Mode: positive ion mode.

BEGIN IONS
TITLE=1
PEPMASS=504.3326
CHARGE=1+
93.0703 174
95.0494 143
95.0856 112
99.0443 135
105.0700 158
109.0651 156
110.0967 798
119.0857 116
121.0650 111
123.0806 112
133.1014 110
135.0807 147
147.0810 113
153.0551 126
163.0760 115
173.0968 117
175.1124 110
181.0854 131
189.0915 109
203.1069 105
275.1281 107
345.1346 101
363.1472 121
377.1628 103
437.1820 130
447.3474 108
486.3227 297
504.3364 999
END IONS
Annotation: No annotation. It comes off at 7.2 min.

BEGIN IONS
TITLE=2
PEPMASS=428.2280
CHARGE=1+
97.0650 286 C6H9O+
115.0755 999 C6H11O2+
133.1011 205 C10H13+
213.1278 223 C15H17O+
215.1075 205 C14H15O2+
227.1080 221
227.1436 224 C16H19O+
241.1229 235
255.1388 303
259.1331 273
273.1491 297
283.1328 320 C18H19O3+
287.1280 239
287.1645 317 C18H23O3+
301.1434 425 C18H21O4+
315.1590 470 C19H23O4+
319.1542 378 C18H23O5+
329.1383 309 C19H21O5+ (C2H13NO3 lost)
333.1695 542 C19H25O5+ (C2H9NO3 lost)
343.1538 274 C20H23O5+ (CH11NO3 lost)
347.1542 249
347.1863 245 C20H27O5+ (CH7NO3 lost)
351.1805 207 C19H27O6+ (C2H7NO2 lost)
361.1647 718 C20H25O6+ (CH9NO2 lost)
375.1795 268 C21H27O6+ (2 H2O + NH3 lost)
379.1775 634
393.1918 557 C21H29O7+ (H2O + NH3 lost)
411.2057 218
END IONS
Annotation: C21H34NO8+; most likely C21H30O8 as [M+NH4]+. No structure assigned. It comes off at 8.0 min.

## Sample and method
Study organism: Coral reef
Preparation in this study: Solid-phase extraction of dissolved organic matter from seawater incubations; LC-MS/MS on Q Exactive; feature-based molecular networking with MZmine2.
Study design: Exudates released by coral reef primary producers (two corals and three algal types) from Mo'orea were profiled by untargeted LC-MS/MS in incubation experiments. The design compares producer incubations with control seawater aquaria, in day and night incubations.
Material: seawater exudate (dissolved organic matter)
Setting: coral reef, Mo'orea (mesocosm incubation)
Title: IIN - Coral Reef Metabolites Moorea
Keywords: GNPS, iin, coral reef, Moorea
